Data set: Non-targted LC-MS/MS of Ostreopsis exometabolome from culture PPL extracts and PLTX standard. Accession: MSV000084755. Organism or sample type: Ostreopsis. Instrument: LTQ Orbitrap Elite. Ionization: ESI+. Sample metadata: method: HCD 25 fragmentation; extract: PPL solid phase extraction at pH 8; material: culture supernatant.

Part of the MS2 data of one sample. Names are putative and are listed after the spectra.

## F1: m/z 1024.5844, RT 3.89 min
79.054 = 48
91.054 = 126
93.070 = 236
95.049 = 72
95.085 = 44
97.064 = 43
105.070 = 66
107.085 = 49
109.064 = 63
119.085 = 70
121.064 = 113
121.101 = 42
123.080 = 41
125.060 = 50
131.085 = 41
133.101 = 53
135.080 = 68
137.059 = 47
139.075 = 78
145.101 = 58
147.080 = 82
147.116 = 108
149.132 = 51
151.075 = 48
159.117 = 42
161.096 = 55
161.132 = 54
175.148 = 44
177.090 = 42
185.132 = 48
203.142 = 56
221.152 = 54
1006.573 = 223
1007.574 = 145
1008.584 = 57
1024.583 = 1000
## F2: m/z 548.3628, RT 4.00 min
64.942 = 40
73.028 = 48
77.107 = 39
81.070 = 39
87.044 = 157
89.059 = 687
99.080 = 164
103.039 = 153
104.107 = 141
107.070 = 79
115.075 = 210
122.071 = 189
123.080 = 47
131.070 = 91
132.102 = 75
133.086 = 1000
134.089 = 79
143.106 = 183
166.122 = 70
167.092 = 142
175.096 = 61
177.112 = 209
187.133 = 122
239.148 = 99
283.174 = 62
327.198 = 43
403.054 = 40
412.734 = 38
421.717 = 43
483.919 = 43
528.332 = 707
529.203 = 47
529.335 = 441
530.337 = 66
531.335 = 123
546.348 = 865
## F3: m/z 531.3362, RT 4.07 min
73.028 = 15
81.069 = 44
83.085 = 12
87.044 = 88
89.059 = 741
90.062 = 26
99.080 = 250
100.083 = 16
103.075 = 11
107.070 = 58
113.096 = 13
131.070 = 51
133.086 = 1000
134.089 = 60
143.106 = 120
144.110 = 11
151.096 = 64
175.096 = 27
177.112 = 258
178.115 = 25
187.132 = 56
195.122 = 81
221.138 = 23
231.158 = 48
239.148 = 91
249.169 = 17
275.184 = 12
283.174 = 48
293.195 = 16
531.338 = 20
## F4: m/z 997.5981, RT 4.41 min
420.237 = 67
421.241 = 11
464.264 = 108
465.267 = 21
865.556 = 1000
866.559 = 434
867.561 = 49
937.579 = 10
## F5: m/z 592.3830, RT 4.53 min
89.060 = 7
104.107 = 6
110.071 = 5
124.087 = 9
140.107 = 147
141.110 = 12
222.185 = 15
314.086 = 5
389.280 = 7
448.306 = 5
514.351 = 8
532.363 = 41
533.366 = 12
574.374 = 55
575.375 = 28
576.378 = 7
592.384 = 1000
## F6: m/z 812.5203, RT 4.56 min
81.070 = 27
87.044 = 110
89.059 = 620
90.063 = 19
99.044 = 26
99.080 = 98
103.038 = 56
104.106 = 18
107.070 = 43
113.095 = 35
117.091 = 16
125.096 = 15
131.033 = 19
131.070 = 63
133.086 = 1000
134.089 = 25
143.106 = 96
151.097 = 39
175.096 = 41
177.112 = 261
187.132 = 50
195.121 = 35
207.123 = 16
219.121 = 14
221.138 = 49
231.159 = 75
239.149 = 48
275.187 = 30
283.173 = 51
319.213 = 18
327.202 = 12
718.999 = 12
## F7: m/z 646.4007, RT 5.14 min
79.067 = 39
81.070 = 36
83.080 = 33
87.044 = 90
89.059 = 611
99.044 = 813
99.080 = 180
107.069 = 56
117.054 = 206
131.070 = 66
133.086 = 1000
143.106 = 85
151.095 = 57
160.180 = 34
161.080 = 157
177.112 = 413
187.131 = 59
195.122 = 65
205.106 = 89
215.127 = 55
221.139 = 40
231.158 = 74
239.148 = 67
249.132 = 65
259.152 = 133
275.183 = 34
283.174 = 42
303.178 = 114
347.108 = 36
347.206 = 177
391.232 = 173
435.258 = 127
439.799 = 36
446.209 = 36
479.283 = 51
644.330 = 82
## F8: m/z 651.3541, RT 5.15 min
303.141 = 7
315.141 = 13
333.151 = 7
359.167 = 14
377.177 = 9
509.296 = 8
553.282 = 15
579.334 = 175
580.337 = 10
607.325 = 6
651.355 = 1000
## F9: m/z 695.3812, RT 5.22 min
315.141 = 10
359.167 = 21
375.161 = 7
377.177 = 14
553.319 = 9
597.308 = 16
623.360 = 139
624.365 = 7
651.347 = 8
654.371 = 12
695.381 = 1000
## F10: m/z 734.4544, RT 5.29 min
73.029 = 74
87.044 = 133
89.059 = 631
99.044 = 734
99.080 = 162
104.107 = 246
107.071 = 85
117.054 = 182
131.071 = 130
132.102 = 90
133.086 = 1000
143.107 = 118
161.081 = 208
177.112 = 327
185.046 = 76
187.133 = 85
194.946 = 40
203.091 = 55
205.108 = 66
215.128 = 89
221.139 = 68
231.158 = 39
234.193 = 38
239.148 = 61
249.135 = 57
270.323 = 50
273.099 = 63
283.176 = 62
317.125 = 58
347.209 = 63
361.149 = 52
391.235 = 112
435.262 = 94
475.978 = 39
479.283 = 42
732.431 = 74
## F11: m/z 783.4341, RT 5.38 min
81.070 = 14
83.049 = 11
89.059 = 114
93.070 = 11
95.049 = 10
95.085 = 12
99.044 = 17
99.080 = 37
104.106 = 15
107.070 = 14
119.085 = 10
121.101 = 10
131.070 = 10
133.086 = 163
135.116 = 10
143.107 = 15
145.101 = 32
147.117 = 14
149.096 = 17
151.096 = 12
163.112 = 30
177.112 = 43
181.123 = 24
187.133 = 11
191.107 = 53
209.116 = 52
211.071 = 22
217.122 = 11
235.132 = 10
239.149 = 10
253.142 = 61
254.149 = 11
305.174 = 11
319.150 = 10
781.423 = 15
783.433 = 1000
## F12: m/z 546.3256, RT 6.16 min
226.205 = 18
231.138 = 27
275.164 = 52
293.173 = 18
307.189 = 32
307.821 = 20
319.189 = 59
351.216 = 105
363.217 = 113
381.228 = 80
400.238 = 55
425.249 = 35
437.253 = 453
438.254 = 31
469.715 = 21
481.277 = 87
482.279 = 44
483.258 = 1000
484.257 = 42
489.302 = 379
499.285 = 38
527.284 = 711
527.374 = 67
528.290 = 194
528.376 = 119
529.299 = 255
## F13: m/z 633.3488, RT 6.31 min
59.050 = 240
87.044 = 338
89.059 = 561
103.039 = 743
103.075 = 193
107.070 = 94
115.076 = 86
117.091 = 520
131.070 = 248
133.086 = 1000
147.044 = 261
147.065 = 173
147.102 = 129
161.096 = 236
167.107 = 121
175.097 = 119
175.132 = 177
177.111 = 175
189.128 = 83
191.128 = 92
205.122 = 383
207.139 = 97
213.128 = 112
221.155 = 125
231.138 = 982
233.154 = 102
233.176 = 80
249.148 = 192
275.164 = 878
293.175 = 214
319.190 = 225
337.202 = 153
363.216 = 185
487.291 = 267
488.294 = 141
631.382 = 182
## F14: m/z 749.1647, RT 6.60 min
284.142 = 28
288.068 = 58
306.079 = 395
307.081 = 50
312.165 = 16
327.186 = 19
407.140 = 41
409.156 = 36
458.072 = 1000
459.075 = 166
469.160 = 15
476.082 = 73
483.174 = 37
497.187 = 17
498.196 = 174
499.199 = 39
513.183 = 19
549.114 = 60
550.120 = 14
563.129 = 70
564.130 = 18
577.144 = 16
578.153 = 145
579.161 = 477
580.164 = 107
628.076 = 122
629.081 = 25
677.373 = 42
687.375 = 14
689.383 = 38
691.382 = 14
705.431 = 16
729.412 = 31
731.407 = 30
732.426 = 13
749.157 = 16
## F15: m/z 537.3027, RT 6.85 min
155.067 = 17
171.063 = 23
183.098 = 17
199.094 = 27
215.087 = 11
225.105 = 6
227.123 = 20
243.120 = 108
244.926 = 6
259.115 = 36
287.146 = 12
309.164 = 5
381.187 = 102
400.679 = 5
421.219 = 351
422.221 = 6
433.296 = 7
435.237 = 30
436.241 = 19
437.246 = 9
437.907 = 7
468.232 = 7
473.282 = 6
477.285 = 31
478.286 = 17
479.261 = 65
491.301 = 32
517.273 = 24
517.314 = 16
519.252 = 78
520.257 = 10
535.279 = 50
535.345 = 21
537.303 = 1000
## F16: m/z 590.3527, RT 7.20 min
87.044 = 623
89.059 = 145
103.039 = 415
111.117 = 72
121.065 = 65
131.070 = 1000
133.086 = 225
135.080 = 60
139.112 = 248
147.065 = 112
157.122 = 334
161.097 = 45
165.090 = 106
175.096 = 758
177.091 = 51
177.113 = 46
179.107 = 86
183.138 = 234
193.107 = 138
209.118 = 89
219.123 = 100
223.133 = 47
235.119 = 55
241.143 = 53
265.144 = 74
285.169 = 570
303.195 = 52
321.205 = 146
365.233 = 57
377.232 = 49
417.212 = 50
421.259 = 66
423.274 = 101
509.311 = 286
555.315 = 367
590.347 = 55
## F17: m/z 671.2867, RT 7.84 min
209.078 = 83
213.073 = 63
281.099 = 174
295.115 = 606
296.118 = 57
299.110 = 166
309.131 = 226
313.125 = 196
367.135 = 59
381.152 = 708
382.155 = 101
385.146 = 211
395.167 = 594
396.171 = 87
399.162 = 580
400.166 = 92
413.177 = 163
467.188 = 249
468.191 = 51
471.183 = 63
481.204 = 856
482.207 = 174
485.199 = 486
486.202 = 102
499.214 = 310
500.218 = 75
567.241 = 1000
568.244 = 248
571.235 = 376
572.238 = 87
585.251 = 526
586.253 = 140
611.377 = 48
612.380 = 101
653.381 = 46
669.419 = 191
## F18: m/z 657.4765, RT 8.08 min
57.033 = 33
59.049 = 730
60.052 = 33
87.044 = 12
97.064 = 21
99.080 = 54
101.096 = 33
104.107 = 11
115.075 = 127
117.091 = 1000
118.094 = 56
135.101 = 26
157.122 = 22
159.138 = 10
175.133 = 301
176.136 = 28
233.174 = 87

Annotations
F1 (1024.5844): The ion is C53H86NO18+.
Assigned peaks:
- 1024.583: C53H86NO18+ precursor
- 1006.573: C53H84NO17+ (loss of H2O)
- 221.152: C14H21O2+
- 203.142: C14H19O+
- 185.132: C14H17+
- 177.090: C11H13O2+
- 175.148: C13H19+
- 161.132: C12H17+
- 161.096: C11H13O+
- 159.117: C12H15+
- 151.075: C9H11O2+
- 149.132: C11H17+
- 147.116: C11H15+
- 147.080: C10H11O+
- 145.101: C11H13+
- 139.075: C8H11O2+
- 137.059: C8H9O2+
- 135.080: C9H11O+
- 131.085: C10H11+
- 125.060: C7H9O2+
- 123.080: C8H11O+
- 121.101: C9H13+
- 121.064: C8H9O+
- 119.085: C9H11+
- 109.064: C7H9O+
- 107.085: C8H11+
- 105.070: C8H9+
- 97.064: C6H9O+
- 95.085: C7H11+
- 95.049: C6H7O+
- 93.070: C7H9+
- 91.054: C7H7+
- 79.054: C6H7+
F2 (548.3628): C24H54NO12+; most likely C24H50O12 as [M+NH4]+. No structure assigned. Likely class: Organooxygen compounds. Confidence 0.97.
Assigned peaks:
- 531.335: C24H51O12+ (loss of NH3)
- 283.174: C12H27O7+
- 239.148: C10H23O6+
- 187.133: C10H19O3+
- 177.112: C8H17O4+
- 175.096: C8H15O4+
- 166.122: C10H16NO+
- 143.106: C8H15O2+
- 131.070: C6H11O3+
- 123.080: C8H11O+
- 115.075: C6H11O2+
- 107.070: C4H11O3+
- 103.039: C4H7O3+
- 99.080: C6H11O+
- 89.059: C4H9O2+
- 87.044: C4H7O2+
- 73.028: C3H5O2+
F3 (531.3362): The ion is C24H51O12+. Likely class: Organooxygen compounds. Confidence 0.98.
Assigned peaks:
- 531.338: C24H51O12+ precursor
- 283.174: C12H27O7+
- 239.148: C10H23O6+
- 231.158: C12H23O4+
- 195.122: C8H19O5+
- 187.132: C10H19O3+
- 177.112: C8H17O4+
- 151.096: C6H15O4+
- 143.106: C8H15O2+
- 131.070: C6H11O3+
- 107.070: C4H11O3+
- 99.080: C6H11O+
- 89.059: C4H9O2+
- 87.044: C4H7O2+
- 81.069: C6H9+
F4 (997.5981): No confident match or formula.
F5 (592.3830): The ion is C33H54NO8+. Confidence 0.91.
Assigned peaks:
- 592.384: C33H54NO8+ precursor
- 574.374: C33H52NO7+ (loss of H2O)
- 532.363: C31H50NO6+ (loss of C2H4O2)
- 514.351: C31H48NO5+ (loss of C2H6O3)
- 222.185: C14H24NO+
- 140.107: C8H14NO+
- 104.107: C5H14NO+
F6 (812.5203): C36H78NO18+; most likely C36H74O18 as [M+NH4]+. No structure assigned. Confidence 0.91.
Ranked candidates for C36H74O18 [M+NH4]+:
- CCC(COCCOCCOCCOCCOCCO)(COCCOCCOCCOCCOCCO)COCCOCCOCCOCCOCCO: 30%
- CCC(COCCOCCOCCOCCO)(COCCOCCOCCOCCO)COCCOCCOCCOCCOCCOCCOCCO (in silico): 5%
- CCC(CO)(COCCOCCOCCOCCOCCOCCOCCO)COCCOCCOCCOCCOCCOCCOCCOCCO (in silico): 4%
- other: 61%
Assigned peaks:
- 239.149: C10H23O6+
- 231.159: C12H23O4+
- 221.138: C10H21O5+
- 187.132: C10H19O3+
- 177.112: C8H17O4+
- 175.096: C8H15O4+
- 143.106: C8H15O2+
- 131.070: C6H11O3+
- 107.070: C4H11O3+
- 103.038: C4H7O3+
- 99.080: C6H11O+
- 89.059: C4H9O2+
- 87.044: C4H7O2+
F7 (646.4007): C29H60NO14+; most likely C29H56O14 as [M+NH4]+. No structure assigned. Confidence 0.95.
Ranked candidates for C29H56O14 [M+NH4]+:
- C#CCOCCOCCOCCOCCOCCOCCOCCOCCOCCOCCOCCOCCOCCO: 21%
- other: 79%
Assigned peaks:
- 347.206: C17H31O7+
- 303.178: C15H27O6+
- 283.174: C12H27O7+
- 249.132: C11H21O6+
- 239.148: C10H23O6+
- 231.158: C12H23O4+
- 215.127: C11H19O4+
- 205.106: C9H17O5+
- 195.122: C8H19O5+
- 177.112: C8H17O4+
- 161.080: C7H13O4+
- 151.095: C6H15O4+
- 143.106: C8H15O2+
- 131.070: C6H11O3+
- 117.054: C5H9O3+
- 99.080: C6H11O+
- 99.044: C5H7O2+
- 89.059: C4H9O2+
- 87.044: C4H7O2+
F8 (651.3541): C29H56NaO14+; most likely C29H56O14 as [M+Na]+. No structure assigned. Another ion of the same compound would help confirm this.
Assigned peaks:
- 651.355: C29H56NaO14+ precursor
- 509.296: C24H45O11+
- 377.177: C15H30NaO9+
- 359.167: C15H28NaO8+
- 333.151: C13H26NaO8+
- 315.141: C13H24NaO7+
F9 (695.3812): C31H60NaO15+; most likely C31H60O15 as [M+Na]+. No structure assigned. Another ion of the same compound would help confirm this. Confidence 0.93.
Assigned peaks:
- 695.381: C31H60NaO15+ precursor
- 377.177: C15H30NaO9+
- 375.161: C15H28NaO9+
- 359.167: C15H28NaO8+
- 315.141: C13H24NaO7+
F10 (734.4544): The ion is C33H68NO16+. Confidence 0.99.
Assigned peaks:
- 391.235: C22H33NO5+•
- 361.149: C16H25O9+
- 239.148: C10H23O6+
- 221.139: C10H21O5+
- 215.128: C11H19O4+
- 203.091: C9H15O5+
- 187.133: C10H19O3+
- 177.112: C8H17O4+
- 161.081: C7H13O4+
- 143.107: C8H15O2+
- 131.071: C6H11O3+
- 117.054: C5H9O3+
- 107.071: C4H11O3+
- 99.080: C6H11O+
- 99.044: C5H7O2+
- 89.059: C4H9O2+
- 87.044: C4H7O2+
- 73.029: C3H5O2+
F11 (783.4341): C35H68NaO17+; most likely C35H68O17 as [M+Na]+. No structure assigned. Another ion of the same compound would help confirm this.
Assigned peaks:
- 783.433: C35H68NaO17+ precursor
- 305.174: C18H25O4+
- 253.142: C14H21O4+
- 239.149: C10H23O6+
- 235.132: C14H19O3+
- 217.122: C14H17O2+
- 209.116: C12H17O3+
- 191.107: C12H15O2+
- 187.133: C10H19O3+
- 181.123: C11H17O2+
- 177.112: C8H17O4+
- 163.112: C11H15O+
- 151.096: C6H15O4+
- 149.096: C10H13O+
- 147.117: C11H15+
- 145.101: C11H13+
- 143.107: C8H15O2+
- 135.116: C10H15+
- 131.070: C6H11O3+
- 121.101: C9H13+
- 119.085: C9H11+
- 107.070: C4H11O3+
- 99.080: C6H11O+
- 99.044: C5H7O2+
- 95.085: C7H11+
- 95.049: C6H7O+
- 93.070: C7H9+
- 89.059: C4H9O2+
- 83.049: C5H7O+
- 81.070: C6H9+
F12 (546.3256): Precursor ion composition C23H44N7O8+; no structure assigned.
Assigned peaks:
- 529.299: C23H41N6O8+ (loss of NH3)
- 489.302: C21H41N6O7+ (loss of C2H3NO)
- 481.277: C22H37N6O6+ (loss of CH7NO2)
- 400.238: C14H34N5O8+
- 275.164: C17H23O3+
F13 (633.3488): C31H53O13+; most likely C31H52O13 as [M+H]+. No structure assigned. Confidence 0.95.
Assigned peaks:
- 487.291: C25H43O9+
- 363.216: C21H31O5+
- 337.202: C19H29O5+
- 319.190: C19H27O4+
- 293.175: C17H25O4+
- 275.164: C17H23O3+
- 249.148: C15H21O3+
- 233.154: C15H21O2+
- 231.138: C15H19O2+
- 213.128: C15H17O+
- 207.139: C13H19O2+
- 205.122: C13H17O2+
- 191.128: C9H19O4+
- 177.111: C8H17O4+
- 175.132: C9H19O3+
- 167.107: C10H15O2+
- 161.096: C11H13O+
- 147.102: C7H15O3+
- 147.065: C6H11O4+
- 147.044: C9H7O2+
- 131.070: C6H11O3+
- 117.091: C6H13O2+
- 115.076: C6H11O2+
- 107.070: C4H11O3+
- 103.075: C5H11O2+
- 103.039: C4H7O3+
- 89.059: C4H9O2+
- 87.044: C4H7O2+
- 59.050: C3H7O+
F14 (749.1647): The ion is C37H37N2O9S3+.
Assigned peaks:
- 749.157: C37H37N2O9S3+ precursor
- 628.076: C29H26NO9S3+
- 476.082: C22H22NO7S2+
- 458.072: C22H20NO6S2+
- 306.079: C15H16NO4S+
- 288.068: C15H14NO3S+
F15 (537.3027): C27H46NaO9+; most likely C27H46O9 as [M+Na]+. No structure assigned.
Assigned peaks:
- 537.303: C27H46NaO9+ precursor
- 477.285: C27H41O7+ (loss of H5NaO2)
- 421.219: C21H34NaO7+
- 381.187: C18H30NaO7+
- 259.115: C10H20NaO6+
- 243.120: C10H20NaO5+
- 199.094: C8H16NaO4+
- 171.063: C6H12NaO4+
- 155.067: C6H12NaO3+
F16 (590.3527): C29H52NO11+; most likely C29H48O11 as [M+NH4]+. No structure assigned. Confidence 0.95.
Assigned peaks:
- 590.347: C29H52NO11+ precursor
- 555.315: C29H47O10+ (loss of H2O + NH3)
- 509.311: C28H45O8+ (loss of CH7NO3)
- 423.274: C24H39O6+
- 417.212: C20H33O9+
- 365.233: C21H33O5+
- 321.205: C19H29O4+
- 303.195: C19H27O3+
- 285.169: C15H25O5+
- 265.144: C15H21O4+
- 241.143: C13H21O4+
- 223.133: C13H19O3+
- 219.123: C10H19O5+
- 209.118: C12H17O3+
- 193.107: C8H17O5+
- 183.138: C11H19O2+
- 179.107: C11H15O2+
- 177.113: C8H17O4+
- 177.091: C11H13O2+
- 175.096: C8H15O4+
- 165.090: C10H13O2+
- 161.097: C11H13O+
- 157.122: C9H17O2+
- 147.065: C6H11O4+
- 139.112: C9H15O+
- 135.080: C9H11O+
- 131.070: C6H11O3+
- 121.065: C8H9O+
- 111.117: C8H15+
- 103.039: C4H7O3+
- 89.059: C4H9O2+
- 87.044: C4H7O2+
F17 (671.2867): C30H48NaO15+; most likely C30H48O15 as [M+Na]+. No structure assigned.
Assigned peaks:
- 471.183: C20H32NaO11+
- 413.177: C18H30NaO9+
- 399.162: C17H28NaO9+
- 395.167: C18H28NaO8+
- 385.146: C16H26NaO9+
- 381.152: C17H26NaO8+
- 367.135: C16H24NaO8+
- 313.125: C13H22NaO7+
- 309.131: C14H22NaO6+
- 299.110: C12H20NaO7+
- 295.115: C13H20NaO6+
- 281.099: C12H18NaO6+
- 213.073: C8H14NaO5+
- 209.078: C9H14NaO4+
F18 (657.4765): C33H68O12, seen as [M+H]+; assigned to PPG (11), CC(O)COC(C)COC(C)COC(C)COC(C)COC(C)COC(C)COC(C)COC(C)COC(C)COC(C)CO. Likely class: Organooxygen compounds. Confidence 0.91.
Ranked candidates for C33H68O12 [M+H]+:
- PPG (11), CC(O)COC(C)COC(C)COC(C)COC(C)COC(C)COC(C)COC(C)COC(C)COC(C)COC(C)CO: 91%
- other: 9%
Assigned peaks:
- 233.174: C12H25O4+
- 175.133: C9H19O3+
- 117.091: C6H13O2+
- 115.075: C6H11O2+
- 99.080: C6H11O+
- 59.049: C3H7O+
